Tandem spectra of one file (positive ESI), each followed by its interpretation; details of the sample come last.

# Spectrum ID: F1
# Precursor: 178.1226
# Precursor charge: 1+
MZ 58.0656 rel 2055 id C3H8N+
MZ 59.0735 rel 207
MZ 91.0543 rel 1249 id C7H7+ (C4H9NO lost)
MZ 119.0492 rel 4753 id C8H7O+ (C3H9N lost)
MZ 178.1227 rel 9999 id C11H16NO+ precursor
Composition C11H16NO+; not identified further. Likely class: Benzene and substituted derivatives. Estimated probability 1.00. Elutes at 3.9 min.
Chance of each structure for C11H16NO [M]+: (3-formylphenyl)methyl-trimethylazanium, C[N+](C)(C)Cc1cccc(C=O)c1 31%; (2-formylphenyl)methyl-trimethylazanium, C[N+](C)(C)Cc1ccccc1C=O 27%; trimethyl(phenacyl)azanium, C[N+](C)(C)CC(=O)c1ccccc1 16%; (4-formylphenyl)methyl-trimethylazanium, C[N+](C)(C)Cc1ccc(C=O)cc1 4%; not listed 22%

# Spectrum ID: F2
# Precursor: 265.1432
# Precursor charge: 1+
MZ 67.0547 rel 435 id C5H7+
MZ 71.0496 rel 629 id C4H7O+
MZ 74.0968 rel 1044
MZ 81.0701 rel 801 id C6H9+
MZ 91.0546 rel 540 id C7H7+
MZ 93.0699 rel 605 id C7H9+
MZ 95.0855 rel 912 id C7H11+
MZ 99.0442 rel 5073 id C5H7O2+
MZ 105.0699 rel 750 id C8H9+
MZ 107.0855 rel 518 id C8H11+
MZ 109.0647 rel 679 id C7H9O+
MZ 109.1014 rel 630 id C8H13+
MZ 119.0857 rel 939 id C9H11+
MZ 121.1009 rel 699
MZ 123.0805 rel 506
MZ 130.0498 rel 503
MZ 131.0857 rel 409 id C10H11+
MZ 133.1013 rel 632
MZ 137.0957 rel 424 id C9H13O+
MZ 145.1015 rel 623 id C11H13+
MZ 147.0806 rel 1100 id C10H11O+
MZ 149.0962 rel 654 id C10H13O+
MZ 159.1173 rel 674 id C12H15+
MZ 161.0964 rel 2673 id C11H13O+
MZ 163.1119 rel 685 id C11H15O+
MZ 165.0912 rel 442 id C10H13O2+
MZ 187.1119 rel 514 id C13H15O+ (C2H6O3 lost)
MZ 189.0910 rel 1805 id C12H13O2+ (C3H8O2 lost)
MZ 205.1227 rel 605 id C13H17O2+ (C2H4O2 lost)
MZ 207.1018 rel 9999 id C12H15O3+ (C3H6O lost)
MZ 208.1053 rel 581
MZ 229.1230 rel 633 id C15H17O2+ (2 H2O lost)
MZ 247.1328 rel 1669 id C15H19O3+ (H2O lost)
MZ 247.1699 rel 685
MZ 265.1418 rel 4023 id C15H21O4+ precursor
Composition C15H21O4+; not identified further. Estimated probability 1.00. Elutes at 3.9 min.
Chance of each structure: CC(=O)CCC1=C(C)CC2OC(=O)C(C)C2CC1=O as [M+H]+ 6%; 4,4-bis(2-oxopropyl)nonane-2,5,8-trione, CC(=O)CCC(=O)C(CC(C)=O)(CC(C)=O)CC(C)=O as [M+H-H2O]+ 6%; not listed 88%

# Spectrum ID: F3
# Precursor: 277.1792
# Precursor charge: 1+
MZ 55.0549 rel 776 id C4H7+
MZ 67.0545 rel 655 id C5H7+
MZ 79.0545 rel 731 id C6H7+
MZ 81.0701 rel 1374 id C6H9+
MZ 83.0857 rel 975 id C6H11+
MZ 93.0701 rel 1344 id C7H9+
MZ 95.0855 rel 1732 id C7H11+
MZ 97.0649 rel 1159 id C6H9O+
MZ 97.1013 rel 1745 id C7H13+
MZ 105.0700 rel 710 id C8H9+
MZ 107.0857 rel 1620 id C8H11+
MZ 109.0649 rel 2290 id C7H9O+
MZ 109.1012 rel 929 id C8H13+
MZ 111.0806 rel 813 id C7H11O+
MZ 119.0856 rel 858 id C9H11+
MZ 121.1012 rel 3757
MZ 123.0805 rel 4538
MZ 125.0962 rel 1911
MZ 133.1013 rel 687
MZ 135.1169 rel 1064 id C10H15+
MZ 139.1117 rel 1136 id C9H15O+
MZ 147.1168 rel 643 id C11H15+
MZ 149.0961 rel 752 id C10H13O+
MZ 149.1327 rel 945 id C11H17+
MZ 161.1324 rel 759 id C12H17+
MZ 173.1325 rel 1000 id C13H17+
MZ 189.1124 rel 688
MZ 213.1641 rel 1908 id C16H21+ (CH2O2 + H2O lost)
MZ 227.0590 rel 720
MZ 231.1745 rel 5380 id C16H23O+ (CH2O2 lost)
MZ 236.0988 rel 4567
MZ 245.0700 rel 2058
MZ 245.1042 rel 1039
MZ 259.1697 rel 665 id C17H23O2+ (H2O lost)
MZ 263.0799 rel 1187
MZ 277.1798 rel 9999 id C17H25O3+ precursor
Composition C17H25O3+; not identified further. Estimated probability 1.00. Elutes at 4.0 min.
Chance of each structure for C17H24O3 [M+H]+: 13-Keto-8(14)-Podocarpen-18-oic acid, CC1(C(=O)O)CCCC2(C)C3CCC(=O)C=C3CCC12 44%; not listed 56%

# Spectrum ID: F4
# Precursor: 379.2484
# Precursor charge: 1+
MZ 69.0702 rel 2984 id C5H9+
MZ 81.0701 rel 5739 id C6H9+
MZ 85.0650 rel 3199 id C5H9O+
MZ 93.0700 rel 5320 id C7H9+
MZ 95.0857 rel 7155 id C7H11+
MZ 99.0443 rel 4773 id C5H7O2+
MZ 107.0855 rel 6540 id C8H11+
MZ 109.0648 rel 4817 id C7H9O+
MZ 109.1012 rel 5081 id C8H13+
MZ 111.0806 rel 3523 id C7H11O+
MZ 119.0853 rel 4645 id C9H11+
MZ 121.1012 rel 5263
MZ 123.0805 rel 5070
MZ 123.1169 rel 2860 id C9H15+
MZ 125.0595 rel 3322 id C7H9O2+
MZ 125.0961 rel 7540
MZ 127.0752 rel 3126 id C7H11O2+
MZ 127.1116 rel 3824 id C8H15O+
MZ 131.0854 rel 2888 id C10H11+
MZ 133.1016 rel 4918
MZ 135.0804 rel 3412 id C9H11O+
MZ 135.1169 rel 3537 id C10H15+
MZ 141.0909 rel 3241 id C8H13O2+
MZ 145.1016 rel 3976 id C11H13+
MZ 147.1168 rel 4972 id C11H15+
MZ 149.0961 rel 4682 id C10H13O+
MZ 149.1324 rel 3422 id C11H17+
MZ 151.1120 rel 5537 id C10H15O+
MZ 153.0911 rel 5581 id C9H13O2+
MZ 155.1065 rel 3437 id C9H15O2+
MZ 159.1171 rel 2917 id C12H15+
MZ 183.1012 rel 3164 id C10H15O3+
MZ 209.1171 rel 6597 id C12H17O3+
MZ 361.2377 rel 5216 id C22H33O4+ (H2O lost)
MZ 361.2847 rel 3381
MZ 379.2477 rel 9999 id C22H35O5+ precursor
Ion C22H35O5+, likely [M+H]+ of C22H34O5; structure open. Estimated probability 0.81. Elutes at 4.0 min.

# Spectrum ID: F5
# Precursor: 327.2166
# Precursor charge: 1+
MZ 67.0546 rel 2732 id C5H7+
MZ 71.0859 rel 2722 id C5H11+
MZ 81.0701 rel 4604 id C6H9+
MZ 83.0856 rel 2138 id C6H11+
MZ 85.0650 rel 2047 id C5H9O+
MZ 93.0700 rel 4311 id C7H9+
MZ 95.0492 rel 2239 id C6H7O+
MZ 95.0856 rel 5092 id C7H11+
MZ 97.0649 rel 2215 id C6H9O+
MZ 97.1014 rel 2030 id C7H13+
MZ 99.0805 rel 2981 id C6H11O+
MZ 105.0701 rel 2047 id C8H9+
MZ 107.0857 rel 4816 id C8H11+
MZ 109.1013 rel 2934 id C8H13+
MZ 111.0806 rel 2756 id C7H11O+
MZ 119.0857 rel 2224 id C9H11+
MZ 121.1012 rel 3413
MZ 123.0805 rel 4382
MZ 125.0964 rel 5117
MZ 133.1011 rel 2568
MZ 135.0807 rel 2287 id C9H11O+
MZ 135.1167 rel 2043 id C10H15+
MZ 137.0961 rel 2566 id C9H13O+
MZ 139.0757 rel 2307 id C8H11O2+
MZ 139.1114 rel 2068 id C9H15O+
MZ 145.1013 rel 2477 id C11H13+
MZ 149.0960 rel 2401 id C10H13O+
MZ 151.0755 rel 2145 id C9H11O2+
MZ 151.1118 rel 2037 id C10H15O+
MZ 153.0911 rel 3054 id C9H13O2+
MZ 155.1064 rel 2228 id C9H15O2+
MZ 163.1121 rel 2839 id C11H15O+
MZ 193.1221 rel 2780 id C12H17O2+
MZ 273.1853 rel 3942 id C18H25O2+ (3 H2O lost)
MZ 291.1947 rel 9999 id C18H27O3+ (2 H2O lost)
MZ 309.2039 rel 3496
Ion C18H31O5+, likely [M+H]+ of C18H30O5; structure open. Estimated probability 0.80. Elutes at 4.0 min.

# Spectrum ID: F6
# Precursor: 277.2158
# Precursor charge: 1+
MZ 55.0548 rel 1616 id C4H7+
MZ 67.0545 rel 2812 id C5H7+
MZ 69.0702 rel 2258 id C5H9+
MZ 79.0545 rel 2649 id C6H7+
MZ 81.0701 rel 4143 id C6H9+
MZ 83.0858 rel 1920 id C6H11+
MZ 91.0544 rel 1377 id C7H7+
MZ 93.0699 rel 4560 id C7H9+
MZ 95.0856 rel 4372 id C7H11+
MZ 97.1013 rel 2241 id C7H13+
MZ 99.0440 rel 1254 id C5H7O2+
MZ 105.0701 rel 1769 id C8H9+
MZ 107.0856 rel 5014 id C8H11+
MZ 109.0649 rel 1144 id C7H9O+
MZ 109.1012 rel 2907 id C8H13+
MZ 111.0806 rel 1293 id C7H11O+
MZ 119.0854 rel 2344 id C9H11+
MZ 121.1013 rel 5258
MZ 123.0808 rel 1494
MZ 123.1169 rel 1369 id C9H15+
MZ 125.0959 rel 1506
MZ 131.0853 rel 1446 id C10H11+
MZ 133.1013 rel 2649
MZ 135.1167 rel 5048 id C10H15+
MZ 145.1015 rel 1454 id C11H13+
MZ 147.1172 rel 1777 id C11H15+
MZ 149.0965 rel 1542 id C10H13O+
MZ 149.1326 rel 3354 id C11H17+
MZ 157.1012 rel 1446
MZ 159.1167 rel 1189 id C12H15+
MZ 161.1326 rel 1413 id C12H17+
MZ 231.1737 rel 1660 id C16H23O+ (C2H6O lost)
MZ 236.0989 rel 4931
MZ 245.0697 rel 1272
MZ 259.2052 rel 1618 id C18H27O+ (H2O lost)
MZ 277.2157 rel 9999 id C18H29O2+ precursor
Composition C18H29O2+; not identified further. Estimated probability 0.95. Elutes at 4.0 min.

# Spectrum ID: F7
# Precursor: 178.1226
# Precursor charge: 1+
MZ 58.0656 rel 1855 id C3H8N+
MZ 91.0543 rel 1199 id C7H7+ (C4H9NO lost)
MZ 119.0492 rel 4658 id C8H7O+ (C3H9N lost)
MZ 178.1227 rel 9999 id C11H16NO+ precursor
Composition C11H16NO+; not identified further. Likely class: Benzene and substituted derivatives. Estimated probability 1.00. Elutes at 4.1 min.
Chance of each structure for C11H16NO [M]+: (3-formylphenyl)methyl-trimethylazanium, C[N+](C)(C)Cc1cccc(C=O)c1 31%; (2-formylphenyl)methyl-trimethylazanium, C[N+](C)(C)Cc1ccccc1C=O 27%; trimethyl(phenacyl)azanium, C[N+](C)(C)CC(=O)c1ccccc1 16%; (4-formylphenyl)methyl-trimethylazanium, C[N+](C)(C)Cc1ccc(C=O)cc1 4%; not listed 22%

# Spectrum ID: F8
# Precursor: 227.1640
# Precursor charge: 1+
MZ 57.0704 rel 527 id C4H9+
MZ 67.0547 rel 579 id C5H7+
MZ 69.0703 rel 463 id C5H9+
MZ 71.0495 rel 521 id C4H7O+
MZ 81.0702 rel 558 id C6H9+
MZ 83.0858 rel 539 id C6H11+
MZ 84.9599 rel 464
MZ 85.0649 rel 427 id C5H9O+
MZ 93.0700 rel 539 id C7H9+
MZ 95.0492 rel 9999 id C6H7O+
MZ 95.0856 rel 837 id C7H11+
MZ 97.1013 rel 621 id C7H13+
MZ 99.0441 rel 552 id C5H7O2+
MZ 99.0804 rel 474 id C6H11O+
MZ 107.0857 rel 584 id C8H11+
MZ 109.1013 rel 1420 id C8H13+
MZ 121.1013 rel 491
MZ 123.0805 rel 674
MZ 125.0962 rel 644
MZ 127.1118 rel 551 id C8H15O+
MZ 133.1012 rel 510
MZ 151.1119 rel 7187 id C10H15O+ (C3H8O2 lost)
MZ 162.0079 rel 418
MZ 185.1011 rel 451
MZ 194.1061 rel 550
MZ 209.1537 rel 1568 id C13H21O2+ (H2O lost)
Ion C13H23O3+, likely [M+H]+ of C13H22O3; structure open. Estimated probability 0.92. Elutes at 4.1 min.

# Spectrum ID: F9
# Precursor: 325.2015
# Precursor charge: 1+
MZ 67.0547 rel 2160 id C5H7+
MZ 69.0702 rel 2104 id C5H9+
MZ 71.0495 rel 2043
MZ 71.0861 rel 2717
MZ 79.0545 rel 1985 id C6H7+
MZ 81.0702 rel 3298 id C6H9+
MZ 87.0443 rel 2087 id C4H7O2+
MZ 93.0701 rel 4726 id C7H9+
MZ 95.0492 rel 1887 id C6H7O+
MZ 95.0856 rel 4318 id C7H11+
MZ 97.0647 rel 2499 id C6H9O+
MZ 99.0443 rel 2871 id C5H7O2+
MZ 99.0805 rel 3025
MZ 105.0699 rel 2015 id C8H9+
MZ 107.0856 rel 4733 id C8H11+
MZ 109.0652 rel 2317 id C7H9O+
MZ 109.1015 rel 2807 id C8H13+
MZ 119.0854 rel 3029 id C9H11+
MZ 121.0646 rel 1986 id C8H9O+
MZ 121.1014 rel 2993
MZ 123.0804 rel 3393
MZ 125.0964 rel 2512
MZ 133.1015 rel 2671
MZ 135.0807 rel 2474 id C9H11O+
MZ 137.0966 rel 2425 id C9H13O+
MZ 145.1013 rel 1963 id C11H13+
MZ 149.0599 rel 2347 id C9H9O2+
MZ 149.0962 rel 2219 id C10H13O+
MZ 153.0913 rel 1866 id C9H13O2+
MZ 161.0965 rel 2568
MZ 167.1074 rel 2317 id C10H15O2+
MZ 261.1848 rel 2783 id C17H25O2+ (CH2O2 + H2O lost)
MZ 271.1690 rel 2529 id C18H23O2+ (3 H2O lost)
MZ 289.1795 rel 4892 id C18H25O3+ (2 H2O lost)
MZ 307.1902 rel 4484 id C18H27O4+ (H2O lost)
MZ 325.1984 rel 9999 id C18H29O5+ precursor
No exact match. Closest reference: FA 18:2;O3 ([M+H-2H2O]+ 293.2111), shifted by +31.9898 (+O2). Ion formula C18H29O5+. Reads as two more oxygens. The scaffold is a hypothesis. Elutes at 4.2 min.

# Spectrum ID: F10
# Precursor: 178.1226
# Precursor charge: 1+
MZ 58.0657 rel 1980 id C3H8N+
MZ 91.0543 rel 1244 id C7H7+ (C4H9NO lost)
MZ 119.0493 rel 4892 id C8H7O+ (C3H9N lost)
MZ 178.1228 rel 9999 id C11H16NO+ precursor
Composition C11H16NO+; not identified further. Likely class: Benzene and substituted derivatives. Estimated probability 1.00. Elutes at 4.2 min.
Chance of each structure for C11H16NO [M]+: (3-formylphenyl)methyl-trimethylazanium, C[N+](C)(C)Cc1cccc(C=O)c1 31%; (2-formylphenyl)methyl-trimethylazanium, C[N+](C)(C)Cc1ccccc1C=O 27%; trimethyl(phenacyl)azanium, C[N+](C)(C)CC(=O)c1ccccc1 16%; (4-formylphenyl)methyl-trimethylazanium, C[N+](C)(C)Cc1ccc(C=O)cc1 4%; not listed 22%

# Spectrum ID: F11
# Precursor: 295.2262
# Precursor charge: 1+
MZ 55.0548 rel 2383 id C4H7+
MZ 57.0704 rel 2468 id C4H9+
MZ 67.0546 rel 4458 id C5H7+
MZ 69.0703 rel 4821 id C5H9+
MZ 71.0495 rel 2178 id C4H7O+
MZ 71.0859 rel 2741 id C5H11+
MZ 79.0545 rel 2210 id C6H7+
MZ 81.0701 rel 7416 id C6H9+
MZ 83.0858 rel 3535 id C6H11+
MZ 85.0650 rel 2583 id C5H9O+
MZ 93.0701 rel 5839 id C7H9+
MZ 95.0856 rel 7568 id C7H11+
MZ 97.0649 rel 2268 id C6H9O+
MZ 97.1012 rel 2330 id C7H13+
MZ 99.0806 rel 3374 id C6H11O+
MZ 105.0699 rel 2593 id C8H9+
MZ 107.0856 rel 7870 id C8H11+
MZ 109.1013 rel 4655 id C8H13+
MZ 111.0806 rel 2142 id C7H11O+
MZ 119.0857 rel 3166 id C9H11+
MZ 121.1013 rel 9618
MZ 123.0806 rel 4487
MZ 125.0962 rel 3137
MZ 127.1118 rel 2202 id C8H15O+
MZ 133.1013 rel 4060
MZ 135.1169 rel 6152 id C10H15+
MZ 137.0962 rel 2093 id C9H13O+
MZ 137.1325 rel 2104 id C10H17+
MZ 149.1326 rel 3879 id C11H17+
MZ 151.1121 rel 2440 id C10H15O+
MZ 161.1329 rel 2210 id C12H17+
MZ 177.1639 rel 9999 id C13H21+
MZ 209.1174 rel 5502 id C12H17O3+ (C6H14 lost)
MZ 259.2061 rel 2168 id C18H27O+ (2 H2O lost)
MZ 277.2161 rel 7026 id C18H29O2+ (H2O lost)
MZ 295.2264 rel 2090 id C18H31O3+ precursor
Composition C18H31O3+; not identified further. Estimated probability 1.00. Elutes at 4.3 min.

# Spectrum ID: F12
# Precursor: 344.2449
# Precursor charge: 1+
MZ 67.0547 rel 2514 id C5H7+
MZ 71.0859 rel 2849 id C5H11+
MZ 79.0546 rel 2290 id C6H7+
MZ 81.0701 rel 3608 id C6H9+
MZ 83.0858 rel 3471 id C6H11+
MZ 93.0699 rel 4653 id C7H9+
MZ 95.0491 rel 2135 id C6H7O+
MZ 95.0857 rel 6284 id C7H11+
MZ 97.0649 rel 2184 id C6H9O+
MZ 97.1013 rel 2815 id C7H13+
MZ 99.0804 rel 3044 id C6H11O+
MZ 105.0698 rel 2037 id C8H9+
MZ 107.0492 rel 4748 id C7H7O+
MZ 107.0857 rel 4235 id C8H11+
MZ 109.1013 rel 4821 id C8H13+
MZ 119.0861 rel 3076 id C9H11+
MZ 121.1012 rel 3496
MZ 123.0806 rel 3706
MZ 125.0960 rel 5390
MZ 133.1014 rel 2446
MZ 135.0807 rel 2832 id C9H11O+
MZ 137.0964 rel 2697 id C9H13O+
MZ 139.1120 rel 2253 id C9H15O+
MZ 147.0807 rel 1997 id C10H11O+
MZ 149.0966 rel 2296 id C10H13O+
MZ 153.0918 rel 2531 id C9H13O2+
MZ 155.1071 rel 2712 id C9H15O2+
MZ 163.1115 rel 1991 id C11H15O+
MZ 167.1068 rel 1980 id C10H15O2+
MZ 189.1124 rel 3327 id C9H17O4+
MZ 240.2327 rel 9999 id C15H30NO+
MZ 241.2361 rel 3637
MZ 263.2010 rel 2019 id C17H27O2+ (CH7NO3 lost)
MZ 273.1853 rel 3545 id C18H25O2+ (H9NO3 lost)
MZ 291.1952 rel 9223 id C18H27O3+ (2 H2O + NH3 lost)
MZ 309.2044 rel 4624 id C18H29O4+ (H2O + NH3 lost)
Composition C18H34NO5+; not identified further. Estimated probability 0.98. Elutes at 4.3 min.

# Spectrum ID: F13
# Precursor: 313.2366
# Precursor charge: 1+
MZ 55.0548 rel 2302 id C4H7+
MZ 67.0547 rel 3918 id C5H7+
MZ 69.0703 rel 3391 id C5H9+
MZ 71.0859 rel 4084 id C5H11+
MZ 79.0544 rel 2939 id C6H7+
MZ 81.0702 rel 6811 id C6H9+
MZ 83.0857 rel 3093 id C6H11+
MZ 85.1014 rel 5068 id C6H13+
MZ 91.0544 rel 4455 id C7H7+
MZ 93.0700 rel 6274 id C7H9+
MZ 95.0856 rel 9999 id C7H11+
MZ 97.0649 rel 2795 id C6H9O+
MZ 97.1014 rel 3840 id C7H13+
MZ 99.0805 rel 3391 id C6H11O+
MZ 105.0700 rel 2783 id C8H9+
MZ 107.0857 rel 5395 id C8H11+
MZ 109.1013 rel 6205 id C8H13+
MZ 113.0962 rel 6113 id C7H13O+
MZ 119.0856 rel 3535 id C9H11+
MZ 121.1014 rel 7475
MZ 123.0805 rel 3354
MZ 123.1168 rel 2173 id C9H15+
MZ 125.0962 rel 4790
MZ 131.0859 rel 3137 id C10H11+
MZ 133.0649 rel 2466 id C9H9O+
MZ 133.1011 rel 3235
MZ 135.1167 rel 3618 id C10H15+
MZ 137.0960 rel 2470 id C9H13O+
MZ 139.1117 rel 2389 id C9H15O+
MZ 147.1172 rel 2578 id C11H15+
MZ 151.1119 rel 2317 id C10H15O+
MZ 165.1277 rel 2214 id C11H17O+
MZ 167.1069 rel 2256 id C10H15O2+
MZ 277.1801 rel 3418
MZ 277.2160 rel 6664 id C18H29O2+ (2 H2O lost)
MZ 295.2261 rel 4221 id C18H31O3+ (H2O lost)
Composition C18H33O4+; not identified further. Estimated probability 1.00. Elutes at 4.3 min.

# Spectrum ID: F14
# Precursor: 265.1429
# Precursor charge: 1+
MZ 55.0547 rel 1288 id C4H7+
MZ 57.0704 rel 1105 id C4H9+
MZ 69.0704 rel 948 id C5H9+
MZ 79.0546 rel 1036 id C6H7+
MZ 81.0702 rel 2240 id C6H9+
MZ 83.0494 rel 920 id C5H7O+
MZ 85.0650 rel 989 id C5H9O+
MZ 93.0699 rel 2486 id C7H9+
MZ 95.0493 rel 1067 id C6H7O+
MZ 95.0856 rel 2444 id C7H11+
MZ 99.0442 rel 2234 id C5H7O2+
MZ 99.0805 rel 898 id C6H11O+
MZ 101.0598 rel 1435 id C5H9O2+
MZ 105.0701 rel 1285 id C8H9+
MZ 107.0856 rel 2154 id C8H11+
MZ 109.0651 rel 1604 id C7H9O+
MZ 109.1013 rel 1725 id C8H13+
MZ 117.0700 rel 959 id C9H9+
MZ 119.0856 rel 1949 id C9H11+
MZ 121.0650 rel 1061 id C8H9O+
MZ 121.1016 rel 1051
MZ 123.0803 rel 1523
MZ 131.0857 rel 1020 id C10H11+
MZ 135.0805 rel 9999 id C9H11O+
MZ 137.0961 rel 1306 id C9H13O+
MZ 145.1014 rel 1053 id C11H13+
MZ 147.0807 rel 1506 id C10H11O+
MZ 159.1175 rel 1174 id C12H15+
MZ 165.0910 rel 1942 id C10H13O2+
MZ 183.1015 rel 1345 id C10H15O3+ (C5H6O lost)
MZ 187.1118 rel 3554 id C13H15O+ (C2H6O3 lost)
MZ 205.1225 rel 3183 id C13H17O2+ (C2H4O2 lost)
MZ 229.1229 rel 1341 id C15H17O2+ (2 H2O lost)
MZ 247.1331 rel 4116 id C15H19O3+ (H2O lost)
MZ 247.1694 rel 1008
MZ 265.1418 rel 3203 id C15H21O4+ precursor
Composition C15H21O4+; not identified further. Estimated probability 1.00. Elutes at 4.4 min.

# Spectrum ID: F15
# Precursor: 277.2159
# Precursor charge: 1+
MZ 57.0704 rel 1382 id C4H9+
MZ 67.0546 rel 2092 id C5H7+
MZ 69.0339 rel 1618 id C4H5O+
MZ 69.0703 rel 4880 id C5H9+
MZ 71.0494 rel 1556 id C4H7O+
MZ 79.0545 rel 1438 id C6H7+
MZ 81.0701 rel 4834 id C6H9+
MZ 83.0857 rel 1638 id C6H11+
MZ 85.0649 rel 1559 id C5H9O+
MZ 93.0700 rel 4397 id C7H9+
MZ 95.0856 rel 7045 id C7H11+
MZ 99.0441 rel 1898 id C5H7O2+
MZ 105.0700 rel 1598 id C8H9+
MZ 107.0857 rel 7153 id C8H11+
MZ 109.0651 rel 1731 id C7H9O+
MZ 109.1013 rel 3254 id C8H13+
MZ 119.0857 rel 2378 id C9H11+
MZ 121.1013 rel 9999
MZ 123.0805 rel 3300
MZ 123.1168 rel 1689 id C9H15+
MZ 125.0962 rel 8666
MZ 133.1011 rel 2469
MZ 135.0803 rel 1348 id C9H11O+
MZ 135.1168 rel 4301 id C10H15+
MZ 137.1326 rel 1858 id C10H17+
MZ 139.1116 rel 1207 id C9H15O+
MZ 147.1171 rel 1830 id C11H15+
MZ 149.1327 rel 4357 id C11H17+
MZ 159.1168 rel 1444 id C12H15+
MZ 161.1327 rel 1302 id C12H17+
MZ 171.1383 rel 3654 id C10H19O2+
MZ 177.1639 rel 8578 id C13H21+
MZ 201.1639 rel 1615 id C15H21+ (C3H8O2 lost)
MZ 235.1691 rel 1666 id C15H23O2+ (C3H6 lost)
MZ 259.2061 rel 1861 id C18H27O+ (H2O lost)
MZ 277.2159 rel 5078 id C18H29O2+ precursor
Composition C18H29O2+; not identified further. Likely class: Prenol lipids. Estimated probability 1.00. Elutes at 4.5 min.

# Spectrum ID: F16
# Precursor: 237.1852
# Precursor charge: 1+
MZ 67.0546 rel 1586 id C5H7+
MZ 69.0339 rel 1205 id C4H5O+
MZ 69.0703 rel 1384 id C5H9+
MZ 71.0495 rel 3488 id C4H7O+
MZ 81.0702 rel 3525 id C6H9+
MZ 91.0543 rel 9999 id C7H7+
MZ 93.0700 rel 2073 id C7H9+
MZ 95.0855 rel 2815 id C7H11+
MZ 97.0650 rel 774 id C6H9O+
MZ 99.0806 rel 1137 id C6H11O+
MZ 105.0699 rel 2700 id C8H9+
MZ 107.0857 rel 3056 id C8H11+
MZ 109.0651 rel 1983 id C7H9O+
MZ 109.1014 rel 3161 id C8H13+
MZ 119.0857 rel 1297 id C9H11+
MZ 121.1012 rel 2147
MZ 123.1170 rel 1848 id C9H15+
MZ 125.0962 rel 1306
MZ 127.1119 rel 5966 id C8H15O+
MZ 131.0855 rel 1045
MZ 133.1012 rel 3440
MZ 135.1169 rel 1283 id C10H15+
MZ 139.1117 rel 872 id C9H15O+ (C6H10O lost)
MZ 143.1068 rel 1022 id C8H15O2+ (C7H10 lost)
MZ 145.1011 rel 2534
MZ 149.0961 rel 872 id C10H13O+ (C5H12O lost)
MZ 151.1120 rel 8090 id C10H15O+ (C5H10O lost)
MZ 155.1070 rel 1946 id C9H15O2+ (C6H10 lost)
MZ 159.1170 rel 1198 id C12H15+ (C3H10O2 lost)
MZ 177.1643 rel 1052 id C13H21+ (C2H4O2 lost)
MZ 191.0857 rel 1340
MZ 201.1639 rel 1203 id C15H21+ (2 H2O lost)
MZ 204.0932 rel 1097
MZ 219.1180 rel 3369
MZ 219.1744 rel 1533 id C15H23O+ (H2O lost)
MZ 237.1851 rel 2441 id C15H25O2+ precursor
Composition C15H25O2+; not identified further. Estimated probability 1.00. Elutes at 4.5 min.

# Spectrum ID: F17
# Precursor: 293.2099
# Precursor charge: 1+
MZ 55.0548 rel 1986 id C4H7+
MZ 67.0546 rel 2671 id C5H7+
MZ 69.0703 rel 1992 id C5H9+
MZ 71.0859 rel 3764 id C5H11+
MZ 79.0544 rel 1799 id C6H7+
MZ 81.0701 rel 3584 id C6H9+
MZ 83.0858 rel 1632 id C6H11+
MZ 91.0543 rel 2043 id C7H7+
MZ 93.0701 rel 3322 id C7H9+
MZ 95.0493 rel 5585 id C6H7O+
MZ 95.0857 rel 3320 id C7H11+
MZ 99.0443 rel 1532 id C5H7O2+
MZ 99.0805 rel 3388 id C6H11O+
MZ 105.0701 rel 2167 id C8H9+
MZ 107.0857 rel 3359 id C8H11+
MZ 109.0650 rel 1695 id C7H9O+
MZ 109.1014 rel 2895 id C8H13+
MZ 119.0858 rel 2563 id C9H11+
MZ 121.1013 rel 2018
MZ 123.0807 rel 1827
MZ 125.0962 rel 2658
MZ 131.0856 rel 2365 id C10H11+
MZ 133.1015 rel 2536
MZ 137.0962 rel 2394 id C9H13O+
MZ 145.1013 rel 2192 id C11H13+
MZ 147.1169 rel 2500 id C11H15+
MZ 149.0963 rel 4931 id C10H13O+
MZ 151.1119 rel 5244 id C10H15O+
MZ 159.1169 rel 2131 id C12H15+
MZ 161.0961 rel 1863 id C11H13O+
MZ 163.1120 rel 2737 id C11H15O+
MZ 177.1276 rel 4272 id C12H17O+
MZ 223.1337 rel 1786 id C13H19O3+ (C5H10 lost)
MZ 257.1902 rel 1888 id C18H25O+ (2 H2O lost)
MZ 275.2006 rel 7631 id C18H27O2+ (H2O lost)
MZ 293.2109 rel 9999 id C18H29O3+ precursor
Composition C18H29O3+; not identified further. Likely class: Fatty Acyls. Estimated probability 1.00. Elutes at 4.5 min.

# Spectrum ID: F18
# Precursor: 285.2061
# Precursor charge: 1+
MZ 55.0549 rel 939 id C4H7+
MZ 57.0705 rel 850 id C4H9+
MZ 67.0547 rel 1279 id C5H7+
MZ 69.0703 rel 1442 id C5H9+
MZ 71.0860 rel 1438 id C5H11+
MZ 79.0546 rel 948 id C6H7+
MZ 81.0701 rel 2705 id C6H9+
MZ 83.0857 rel 1492 id C6H11+
MZ 85.0650 rel 851 id C5H9O+
MZ 93.0700 rel 1963 id C7H9+
MZ 95.0492 rel 905 id C6H7O+
MZ 95.0856 rel 3086 id C7H11+
MZ 97.0649 rel 1373 id C6H9O+
MZ 97.1014 rel 1176 id C7H13+
MZ 99.0807 rel 1994 id C6H11O+
MZ 105.0699 rel 923 id C8H9+
MZ 107.0856 rel 2524 id C8H11+
MZ 109.0648 rel 1485 id C7H9O+
MZ 109.1013 rel 2018 id C8H13+
MZ 111.0805 rel 1299 id C7H11O+
MZ 119.0856 rel 1241 id C9H11+
MZ 121.1013 rel 1654
MZ 123.0809 rel 1288
MZ 125.0962 rel 1099
MZ 133.1012 rel 1478
MZ 135.1172 rel 856 id C10H15+
MZ 141.0913 rel 876
MZ 147.1172 rel 1005 id C11H15+
MZ 151.1119 rel 933 id C10H15O+
MZ 153.0916 rel 1138
MZ 156.0117 rel 1012
MZ 203.1800 rel 963 id C15H23+ (CH6O4 lost)
MZ 221.1907 rel 1019
MZ 240.2331 rel 885
MZ 249.1851 rel 9125 id C16H25O2+ (2 H2O lost)
MZ 267.1955 rel 9999 id C16H27O3+ (H2O lost)
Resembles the [M+H-H2O]+ spectrum of FA 18:2;O3 (m/z 311.2217); the precursor differs by -C2H2. That gives C16H29O4+. The link is tentative. Elutes at 4.5 min.

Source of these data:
Organism or sample type: Homo sapiens
Instrument: Q Exactive
Preparation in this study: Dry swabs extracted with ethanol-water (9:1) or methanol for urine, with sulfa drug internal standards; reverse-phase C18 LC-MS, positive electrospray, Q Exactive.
Material: vagina
Clinical group: healthy
Method: C18 positive ESI, Q Exactive
Extract: ethanol-water (9:1)
Study: Amerindians UrbanizationGradient
